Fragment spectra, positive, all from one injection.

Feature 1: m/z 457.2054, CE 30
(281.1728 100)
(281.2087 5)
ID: Likely formula C20H34O10 ([M+Na]+, ion C20H34NaO10+). Likely class: Fatty Acyls.
Peak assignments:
- 281.1728: C14H26NaO4+
- 281.2087: C15H30NaO3+

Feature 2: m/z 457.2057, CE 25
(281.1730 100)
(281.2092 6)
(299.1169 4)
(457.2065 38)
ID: Likely formula C20H34O10 ([M+Na]+, ion C20H34NaO10+). Likely class: Fatty Acyls.
Peak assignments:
- 281.1730: C14H26NaO4+
- 281.2092: C15H30NaO3+
- 457.2065: C20H34NaO10+ precursor

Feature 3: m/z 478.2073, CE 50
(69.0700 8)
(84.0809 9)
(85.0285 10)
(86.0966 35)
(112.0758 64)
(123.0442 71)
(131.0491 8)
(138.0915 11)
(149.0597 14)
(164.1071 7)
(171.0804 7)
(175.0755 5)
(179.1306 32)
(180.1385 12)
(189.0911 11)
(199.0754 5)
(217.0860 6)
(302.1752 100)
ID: Likely formula C24H31NO9 ([M+H]+, ion C24H32NO9+).
Peak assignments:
- 69.0700: C5H9+
- 84.0809: C5H10N+
- 85.0285: C4H5O2+
- 86.0966: C5H12N+
- 112.0758: C6H10NO+
- 123.0442: C7H7O2+
- 131.0491: C9H7O+
- 138.0915: C8H12NO+
- 149.0597: C9H9O2+
- 164.1071: C10H14NO+
- 171.0804: C12H11O+
- 175.0755: C11H11O2+
- 179.1306: C11H17NO+•
- 180.1385: C11H18NO+
- 189.0911: C12H13O2+
- 199.0754: C13H11O2+
- 217.0860: C13H13O3+
- 302.1752: C18H24NO3+

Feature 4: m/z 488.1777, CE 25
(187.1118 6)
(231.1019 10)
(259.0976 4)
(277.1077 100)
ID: Likely formula C21H26O12 ([M+NH4]+, ion C21H30NO12+).
Peak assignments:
- 187.1118: C13H15O+
- 231.1019: C14H15O3+
- 259.0976: C15H15O4+
- 277.1077: C15H17O5+

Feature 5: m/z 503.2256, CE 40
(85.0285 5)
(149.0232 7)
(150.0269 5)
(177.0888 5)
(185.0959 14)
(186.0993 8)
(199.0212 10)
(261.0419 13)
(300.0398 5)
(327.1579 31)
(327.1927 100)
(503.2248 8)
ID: Likely formula C25H36O9 ([M+Na]+, ion C25H36NaO9+).
Structure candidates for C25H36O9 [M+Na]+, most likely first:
- 11-Oxo-androsterone glucuronide, CC12CC(=O)C3C(CCC4CC(OC5OC(C(=O)O)C(O)C(O)C5O)CCC43C)C1CCC2=O: 0.10
- not listed: 0.90
Peak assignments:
- 85.0285: C4H5O2+
- 149.0232: C8H5O3+
- 177.0888: C9H14NaO2+
- 185.0959: C13H13O+
- 199.0212: C6H8NaO6+
- 327.1579: C18H24NaO4+
- 327.1927: C19H28NaO3+
- 503.2248: C25H36NaO9+ precursor

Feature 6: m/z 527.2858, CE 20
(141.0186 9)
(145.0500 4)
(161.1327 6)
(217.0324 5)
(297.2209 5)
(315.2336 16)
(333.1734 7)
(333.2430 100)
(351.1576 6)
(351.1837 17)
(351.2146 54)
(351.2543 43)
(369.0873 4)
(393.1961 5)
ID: Likely formula C27H42O10 ([M+H]+, ion C27H43O10+). Likely class: Steroids and steroid derivatives.
Structure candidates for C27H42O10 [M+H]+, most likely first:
- CC12CC(=O)C3C(CCC4CC(OC5OC(C(=O)O)C(O)C(O)C5O)CCC43C)C1CCC2C(O)CO: 0.15
- CC12CCC(OC3OC(C(=O)O)C(O)C(O)C3O)CC1CCC1C2CCC2(C)C1CCC2(O)C(=O)CO: 0.07
- not listed: 0.78
Peak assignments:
- 141.0186: C6H5O4+
- 145.0500: C6H9O4+
- 161.1327: C12H17+
- 297.2209: C21H29O+
- 333.2430: C21H33O3+
- 351.2543: C21H35O4+

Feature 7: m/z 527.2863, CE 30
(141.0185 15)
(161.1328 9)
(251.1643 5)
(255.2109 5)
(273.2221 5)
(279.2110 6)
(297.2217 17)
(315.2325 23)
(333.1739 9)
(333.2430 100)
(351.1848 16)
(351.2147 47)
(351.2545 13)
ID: Likely formula C27H42O10 ([M+H]+, ion C27H43O10+). Likely class: Steroids and steroid derivatives.
Structure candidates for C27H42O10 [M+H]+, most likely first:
- CC12CC(=O)C3C(CCC4CC(OC5OC(C(=O)O)C(O)C(O)C5O)CCC43C)C1CCC2C(O)CO: 0.15
- CC12CCC(OC3OC(C(=O)O)C(O)C(O)C3O)CC1CCC1C2CCC2(C)C1CCC2(O)C(=O)CO: 0.07
- not listed: 0.78
Peak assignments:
- 141.0185: C6H5O4+
- 161.1328: C12H17+
- 251.1643: C15H23O3+
- 255.2109: C19H27+
- 273.2221: C19H29O+
- 279.2110: C21H27+
- 297.2217: C21H29O+
- 315.2325: C21H31O2+
- 333.2430: C21H33O3+
- 351.2545: C21H35O4+

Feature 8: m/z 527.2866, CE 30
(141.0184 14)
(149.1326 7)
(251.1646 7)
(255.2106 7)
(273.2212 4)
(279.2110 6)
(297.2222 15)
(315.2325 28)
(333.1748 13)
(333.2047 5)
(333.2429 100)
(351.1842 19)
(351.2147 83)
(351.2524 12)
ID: Likely formula C27H42O10 ([M+H]+, ion C27H43O10+). Likely class: Steroids and steroid derivatives.
Structure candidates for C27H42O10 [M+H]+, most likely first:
- CC12CC(=O)C3C(CCC4CC(OC5OC(C(=O)O)C(O)C(O)C5O)CCC43C)C1CCC2C(O)CO: 0.15
- CC12CCC(OC3OC(C(=O)O)C(O)C(O)C3O)CC1CCC1C2CCC2(C)C1CCC2(O)C(=O)CO: 0.07
- not listed: 0.78
Peak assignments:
- 141.0184: C6H5O4+
- 149.1326: C11H17+
- 251.1646: C15H23O3+
- 255.2106: C19H27+
- 273.2212: C19H29O+
- 279.2110: C21H27+
- 297.2222: C21H29O+
- 315.2325: C21H31O2+
- 333.2429: C21H33O3+

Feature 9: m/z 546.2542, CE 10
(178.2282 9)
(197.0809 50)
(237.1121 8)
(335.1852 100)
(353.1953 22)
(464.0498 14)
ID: Likely formula C25H36O12 ([M+NH4]+, ion C25H40NO12+).
Peak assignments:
- 197.0809: C10H13O4+
- 237.1121: C13H17O4+
- 335.1852: C19H27O5+

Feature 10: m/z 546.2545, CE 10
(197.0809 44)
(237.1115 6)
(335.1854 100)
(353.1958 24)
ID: Likely formula C25H36O12 ([M+NH4]+, ion C25H40NO12+).
Peak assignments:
- 197.0809: C10H13O4+
- 335.1854: C19H27O5+
- 353.1958: C19H29O6+

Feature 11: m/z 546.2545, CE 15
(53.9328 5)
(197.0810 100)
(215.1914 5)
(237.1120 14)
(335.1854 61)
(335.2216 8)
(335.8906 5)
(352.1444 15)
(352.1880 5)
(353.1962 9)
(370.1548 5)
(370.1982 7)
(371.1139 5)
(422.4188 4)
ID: Likely formula C25H36O12 ([M+NH4]+, ion C25H40NO12+).
Peak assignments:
- 197.0810: C10H13O4+
- 237.1120: C13H17O4+
- 335.1854: C19H27O5+
- 335.2216: C20H31O4+
- 353.1962: C19H29O6+

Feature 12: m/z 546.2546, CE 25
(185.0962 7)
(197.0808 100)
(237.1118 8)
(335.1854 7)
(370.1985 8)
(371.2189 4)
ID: Likely formula C25H36O12 ([M+NH4]+, ion C25H40NO12+).
Peak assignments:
- 185.0962: C13H13O+
- 197.0808: C10H13O4+
- 237.1118: C13H17O4+
- 335.1854: C19H27O5+

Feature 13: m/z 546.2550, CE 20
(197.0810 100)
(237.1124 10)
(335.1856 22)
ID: Likely formula C25H36O12 ([M+NH4]+, ion C25H40NO12+).
Peak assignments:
- 197.0810: C10H13O4+
- 237.1124: C13H17O4+
- 335.1856: C19H27O5+

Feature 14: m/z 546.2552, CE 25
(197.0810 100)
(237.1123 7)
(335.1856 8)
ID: Likely formula C25H36O12 ([M+NH4]+, ion C25H40NO12+).
Peak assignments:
- 197.0810: C10H13O4+
- 237.1123: C13H17O4+
- 335.1856: C19H27O5+

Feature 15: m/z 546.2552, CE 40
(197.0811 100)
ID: Likely formula C25H36O12 ([M+NH4]+, ion C25H40NO12+).
Peak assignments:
- 197.0811: C10H13O4+

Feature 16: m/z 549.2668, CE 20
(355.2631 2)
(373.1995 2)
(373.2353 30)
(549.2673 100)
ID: The ion is C27H42NaO10+.
Peak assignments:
- 355.2631: C24H35O2+
- 373.1995: C20H30NaO5+
- 373.2353: C21H34NaO4+
- 549.2673: C27H42NaO10+ precursor

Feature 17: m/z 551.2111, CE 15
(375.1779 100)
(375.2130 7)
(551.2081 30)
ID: Likely formula C25H36O12 ([M+Na]+, ion C25H36NaO12+). This ion alone may not settle the call.
Peak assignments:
- 375.1779: C19H28NaO6+
- 551.2081: C25H36NaO12+ precursor

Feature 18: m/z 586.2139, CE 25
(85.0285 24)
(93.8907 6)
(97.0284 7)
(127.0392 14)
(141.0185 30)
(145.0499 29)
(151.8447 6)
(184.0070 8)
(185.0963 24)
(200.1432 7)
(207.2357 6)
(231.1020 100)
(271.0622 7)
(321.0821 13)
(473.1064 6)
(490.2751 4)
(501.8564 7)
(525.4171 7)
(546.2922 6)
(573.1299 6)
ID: Likely formula C26H32O14 ([M+NH4]+, ion C26H36NO14+). Likely class: Organooxygen compounds.
Peak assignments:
- 85.0285: C4H5O2+
- 97.0284: C5H5O2+
- 127.0392: C6H7O3+
- 141.0185: C6H5O4+
- 145.0499: C6H9O4+
- 185.0963: C13H13O+
- 200.1432: C14H18N+
- 231.1020: C14H15O3+
- 321.0821: C12H17O10+

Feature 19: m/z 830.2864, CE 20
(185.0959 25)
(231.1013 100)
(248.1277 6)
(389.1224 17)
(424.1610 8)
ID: Likely formula C20H22O9 ([2M+NH4]+, ion C40H48NO18+). This ion alone may not settle the call.
Peak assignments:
- 185.0959: C13H13O+
- 231.1013: C14H15O3+
- 248.1277: C14H18NO3+
- 424.1610: C20H26NO9+

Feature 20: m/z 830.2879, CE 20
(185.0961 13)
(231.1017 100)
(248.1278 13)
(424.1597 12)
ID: Likely formula C20H22O9 ([2M+NH4]+, ion C40H48NO18+). This ion alone may not settle the call.
Peak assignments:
- 185.0961: C13H13O+
- 231.1017: C14H15O3+
- 248.1278: C14H18NO3+
- 424.1597: C20H26NO9+

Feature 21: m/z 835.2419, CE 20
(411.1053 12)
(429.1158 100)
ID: The ion is C40H44NaO18+.
Peak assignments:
- 411.1053: C20H20NaO8+
- 429.1158: C20H22NaO9+

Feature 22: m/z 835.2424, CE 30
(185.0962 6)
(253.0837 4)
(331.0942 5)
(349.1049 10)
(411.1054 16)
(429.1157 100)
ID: The ion is C40H44NaO18+.
Peak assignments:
- 185.0962: C13H13O+
- 253.0837: C14H14NaO3+
- 331.0942: C19H16NaO4+
- 349.1049: C19H18NaO5+
- 411.1054: C20H20NaO8+
- 429.1157: C20H22NaO9+

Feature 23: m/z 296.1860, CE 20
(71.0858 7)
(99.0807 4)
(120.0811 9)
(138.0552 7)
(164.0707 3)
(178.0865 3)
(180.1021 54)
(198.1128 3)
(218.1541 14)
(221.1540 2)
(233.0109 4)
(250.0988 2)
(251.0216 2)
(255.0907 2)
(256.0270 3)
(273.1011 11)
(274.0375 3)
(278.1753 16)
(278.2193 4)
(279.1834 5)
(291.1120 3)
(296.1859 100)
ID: The ion is C16H26NO4+.
Peak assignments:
- 71.0858: C5H11+
- 99.0807: C6H11O+
- 120.0811: C8H10N+
- 138.0552: C7H8NO2+
- 164.0707: C9H10NO2+
- 178.0865: C10H12NO2+
- 180.1021: C10H14NO2+
- 198.1128: C10H16NO3+ (C6H10O lost)
- 218.1541: C14H20NO+ (C2H6O3 lost)
- 221.1540: C14H21O2+ (C2H5NO2 lost)
- 278.1753: C16H24NO3+ (H2O lost)
- 296.1859: C16H26NO4+ precursor

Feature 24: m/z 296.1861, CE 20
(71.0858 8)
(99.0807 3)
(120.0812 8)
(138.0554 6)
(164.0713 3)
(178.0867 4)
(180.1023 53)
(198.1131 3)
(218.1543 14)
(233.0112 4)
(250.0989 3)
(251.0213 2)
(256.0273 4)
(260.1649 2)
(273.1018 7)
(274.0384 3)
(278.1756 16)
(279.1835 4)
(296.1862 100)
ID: The ion is C16H26NO4+.
Peak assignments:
- 71.0858: C5H11+
- 99.0807: C6H11O+
- 120.0812: C8H10N+
- 138.0554: C7H8NO2+
- 164.0713: C9H10NO2+
- 178.0867: C10H12NO2+
- 180.1023: C10H14NO2+
- 198.1131: C10H16NO3+ (C6H10O lost)
- 218.1543: C14H20NO+ (C2H6O3 lost)
- 260.1649: C16H22NO2+ (2 H2O lost)
- 278.1756: C16H24NO3+ (H2O lost)
- 296.1862: C16H26NO4+ precursor

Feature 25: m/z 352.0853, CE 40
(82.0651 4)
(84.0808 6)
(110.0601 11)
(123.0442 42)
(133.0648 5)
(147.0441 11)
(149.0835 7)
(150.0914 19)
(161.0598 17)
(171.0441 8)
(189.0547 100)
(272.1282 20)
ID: Likely formula C16H17NO6S ([M+H]+, ion C16H18NO6S+).
Peak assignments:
- 82.0651: C5H8N+
- 84.0808: C5H10N+
- 110.0601: C6H8NO+
- 123.0442: C7H7O2+
- 133.0648: C9H9O+
- 147.0441: C9H7O2+
- 150.0914: C9H12NO+
- 161.0598: C10H9O2+
- 171.0441: C11H7O2+
- 189.0547: C11H9O3+
- 272.1282: C16H18NO3+ (SO3 lost)

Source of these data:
Organism listed for the study: Homo sapiens
Title: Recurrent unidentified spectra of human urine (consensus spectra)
